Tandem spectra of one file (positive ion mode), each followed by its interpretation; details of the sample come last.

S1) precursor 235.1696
123.0449; 6 (C7H7O2+ (loss of C8H16)) / 179.1074; 100 (C11H15O2+ (*c1cc(C=O)cc(C(C)(C)C)c1O)) / 180.1112; 13 /
219.1365; 8 / 235.1682; 60 (C15H23O2+ precursor)
Annotation: Best structure, with high confidence: 3,5-Ditert-butyl-4-hydroxybenzaldehyde, CC(C)(C)c1cc(C=O)cc(C(C)(C)C)c1O (C15H22O2, [M+H]+). (p = 0.91). Observed at 362 s.
Ranked candidates for C15H22O2 [M+H]+: 3,5-Ditert-butyl-4-hydroxybenzaldehyde, CC(C)(C)c1cc(C=O)cc(C(C)(C)C)c1O (0.91); 3,5-Di-tert-butylsalicylaldehyde, CC(C)(C)c1cc(C=O)c(O)c(C(C)(C)C)c1 (0.05); none of these (0.04)

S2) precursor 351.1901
100.1141; 6 / 105.0734; 6 / 114.1280; 17 (C7H16N+) /
119.0742; 4 / 120.0816; 9 (C8H10N+) / 132.0815; 61 (C9H10N+) /
133.0834; 4 / 135.0794; 5 / 192.1018; 100 (C11H14NO2+ (loss of C7H13NO3)) /
193.1069; 13 / 233.1640; 4 (C14H21N2O+ (loss of C4H6O4))
Annotation: C18H27N2O5+; most likely C18H26N2O5 as [M+H]+. No structure assigned. Likely class: Carboxylic acids and derivatives. (p = 0.93). Observed at 211 s.
Ranked candidates for C18H26N2O5 [M+H]+: CC(C)CC(NC(=O)C(Cc1ccccc1)NCCC(=O)O)C(=O)O (0.37); none of these (0.63)

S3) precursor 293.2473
95.0874; 96 / 107.0867; 49 (C8H11+ (loss of C11H22O2)) / 109.1028; 77 /
121.1054; 23 / 123.1179; 100 (C9H15+ (loss of C10H18O2)) / 135.1172; 36 (C10H15+ (loss of C9H18O2)) /
137.1331; 37 (C10H17+ (loss of C9H16O2)) / 149.1337; 40 (C11H17+ (loss of C8H16O2)) / 163.1484; 29 (C12H19+ (loss of C7H14O2)) /
175.1464; 19 / 177.1679; 31 / 187.1482; 30 /
215.1785; 21 / 257.2295; 22
Annotation: The ion is C19H33O2+. (p = 1.00). Observed at 343 s.
Ranked candidates for C19H32O2 [M+H]+: CC(=O)OC1CCC2C3CCC(C)C(C)(C)C3CCC12C (0.09); CC12CCC3C(CCC4CCCC(O)C43C)C1CCC2O (0.06); Androstane-3,17-diol, CC12CCC3C(CCC4CC(O)CCC43C)C1CCC2O (0.05); none of these (0.80)

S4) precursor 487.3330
263.0832; 29 (C14H16O3P+) / 264.0905; 9 / 319.1460; 71 (C18H24O3P+ (loss of C12H24)) /
320.1519; 14 / 375.2090; 100 (C22H32O3P+ (loss of C8H16)) / 376.2113; 27 /
377.1990; 4 / 431.2742; 13 (C26H40O3P+ (loss of C4H8))
Annotation: C30H48O3P+; most likely C30H47O3P as [M+H]+. No structure assigned. Likely class: Benzene and substituted derivatives. (p = 0.93). Observed at 518 s.
Ranked candidates for C30H47O3P [M+H]+: CCP(=O)(Oc1ccc(C(C)(C)C)cc1C(C)(C)C)Oc1ccc(C(C)(C)C)cc1C(C)(C)C (in silico) (0.08); bis(2,4-ditert-butyl-6-methylphenyl) hydrogen phosphite, Cc1cc(C(C)(C)C)cc(C(C)(C)C)c1OP(O)Oc1c(C)cc(C(C)(C)C)cc1C(C)(C)C (0.06); bis(2,4-ditert-butylphenyl) ethyl phosphite, CCOP(Oc1ccc(C(C)(C)C)cc1C(C)(C)C)Oc1ccc(C(C)(C)C)cc1C(C)(C)C (0.04); bis(2,6-ditert-butyl-4-methylphenyl) hydrogen phosphite, Cc1cc(C(C)(C)C)c(OP(O)Oc2c(C(C)(C)C)cc(C)cc2C(C)(C)C)c(C(C)(C)C)c1 (0.04); none of these (0.78)

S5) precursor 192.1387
105.0729; 5 / 109.0665; 13 / 119.0503; 100 (C8H7O+ (loss of C4H11N)) /
120.0542; 9 / 192.1388; 19 (C12H18NO+ precursor)
Annotation: The ion is C12H18NO+. (p = 1.00). Observed at 266 s.

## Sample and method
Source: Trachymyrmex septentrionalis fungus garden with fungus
Instrument: maXis
Sample: strain: JKS1884; material: fungus garden; extract: dichloromethane-methanol 2:1; method: C18 reverse phase, ESI positive, maXis Q-TOF
Study: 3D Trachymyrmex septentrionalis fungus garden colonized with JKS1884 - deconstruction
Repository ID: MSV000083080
